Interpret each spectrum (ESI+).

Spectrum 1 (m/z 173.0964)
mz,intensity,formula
91.0549,34,C7H7+ (C5H6O lost)
105.0704,41,C8H9+ (C4H4O lost)
115.0547,26,C9H7+ (C3H6O lost)
117.0703,50,C9H9+ (C3H4O lost)
130.0781,26,C10H10+•
131.0859,60,C10H11+ (C2H2O lost)
145.0650,50,C10H9O+ (C2H4 lost)
145.1014,100,C11H13+ (CO lost)
158.0729,30,C11H10O+•
173.0964,96,C12H13O+ precursor
Interpretation: The ion is C12H13O+. CE 27.5.

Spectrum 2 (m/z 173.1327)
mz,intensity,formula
55.0552,11,C4H7+ (C9H10 lost)
83.0499,12,
91.0549,9,C7H7+ (C6H10 lost)
111.0445,13,
119.0859,13,C9H11+ (C4H6 lost)
131.0858,59,C10H11+ (C3H6 lost)
143.0857,21,C11H11+ (C2H6 lost)
145.1014,30,C11H13+ (C2H4 lost)
158.1092,29,C12H14+•
173.1328,100,C13H17+ precursor
Interpretation: The ion is C13H17+. CE 27.5.

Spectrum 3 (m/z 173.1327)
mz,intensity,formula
91.0549,34,C7H7+ (C6H10 lost)
105.0704,33,C8H9+ (C5H8 lost)
115.0546,27,C9H7+ (C4H10 lost)
117.0703,47,C9H9+ (C4H8 lost)
129.0702,25,C10H9+ (C3H8 lost)
131.0858,95,C10H11+ (C3H6 lost)
145.0650,50,
145.1013,86,C11H13+ (C2H4 lost)
158.0730,24,
173.1327,100,C13H17+ precursor
Interpretation: The ion is C13H17+. CE 27.5.
Chance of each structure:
1,1,6-Trimethyl-1,2-dihydronaphthalene, Cc1ccc2c(c1)C=CCC2(C)C as [M+H]+, p=0.19
4,6,7-trimethyl-1,2,3,4-tetrahydronaphthalen-1-ol, Cc1cc2c(cc1C)C(O)CCC2C as [M+H-H2O]+, p=0.09
2,2,4,7-tetramethyl-1,3-dihydroinden-1-ol, Cc1ccc(C)c2c1CC(C)(C)C2O as [M+H-H2O]+, p=0.05
none of these, p=0.67

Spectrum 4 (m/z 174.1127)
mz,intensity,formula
56.9657,5,
70.0660,16,C4H8N+ (C4H8O3 lost)
71.0499,6,C4H7O+ (C4H9NO2 lost)
96.0814,70,C6H10N+ (C2H6O3 lost)
110.0969,6,C7H12N+ (CH2O2 + H2O lost)
114.0917,100,C6H12NO+ (C2H4O2 lost)
128.1073,22,C7H14NO+ (CH2O2 lost)
156.1021,35,C8H14NO2+ (H2O lost)
163.0278,5,
174.1127,63,C8H16NO3+ precursor
Interpretation: Likely formula C8H15NO3 ([M+H]+, ion C8H16NO3+). CE 27.5.

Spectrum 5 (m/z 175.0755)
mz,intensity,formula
91.0549,35,C7H7+ (C4H4O2 lost)
105.0704,19,C8H9+ (C3H2O2 lost)
119.0859,27,C9H11+ (C2O2 lost)
121.0651,100,C8H9O+ (C3H2O lost)
128.0622,11,C10H8+•
129.0702,42,C10H9+ (CH2O2 lost)
131.0858,22,C10H11+ (CO2 lost)
133.1014,14,
147.0806,21,C10H11O+ (CO lost)
175.0757,59,C11H11O2+ precursor
Interpretation: The ion is C11H11O2+. CE 27.5.

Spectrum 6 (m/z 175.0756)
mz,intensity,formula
91.0549,35,C7H7+ (C4H4O2 lost)
119.0860,9,C9H11+ (C2O2 lost)
121.0652,100,C8H9O+ (C3H2O lost)
128.0623,15,C10H8+•
129.0702,50,C10H9+ (CH2O2 lost)
131.0859,27,C10H11+ (CO2 lost)
145.0648,9,C10H9O+ (CH2O lost)
147.0807,22,C10H11O+ (CO lost)
157.0651,8,C11H9O+ (H2O lost)
175.0757,62,C11H11O2+ precursor
Interpretation: The ion is C11H11O2+. CE 27.5.

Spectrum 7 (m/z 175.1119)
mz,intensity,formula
91.0549,9,C7H7+ (C5H8O lost)
105.0703,17,C8H9+ (C4H6O lost)
119.0859,28,C9H11+ (C3H4O lost)
121.0651,8,C8H9O+ (C4H6 lost)
133.1013,14,C10H13+ (C2H2O lost)
145.0649,8,C10H9O+ (C2H6 lost)
147.0807,10,C10H11O+ (C2H4 lost)
147.1170,11,C11H15+ (CO lost)
160.0885,26,C11H12O+•
175.1119,100,C12H15O+ precursor
Interpretation: The ion is C12H15O+. CE 27.5.

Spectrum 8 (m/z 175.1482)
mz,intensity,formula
69.0708,13,C5H9+ (C8H10 lost)
81.0706,69,C6H9+ (C7H10 lost)
91.0549,27,C7H7+ (C6H12 lost)
95.0861,25,C7H11+ (C6H8 lost)
105.0704,62,C8H9+ (C5H10 lost)
107.0859,19,C8H11+ (C5H8 lost)
119.0859,75,C9H11+ (C4H8 lost)
129.0701,17,
133.1014,75,C10H13+ (C3H6 lost)
175.1483,100,C13H19+ precursor
Interpretation: The ion is C13H19+. CE 27.5.

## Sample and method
Source given for the study: Laurus nobilis
Instrument: Q Exactive
Title: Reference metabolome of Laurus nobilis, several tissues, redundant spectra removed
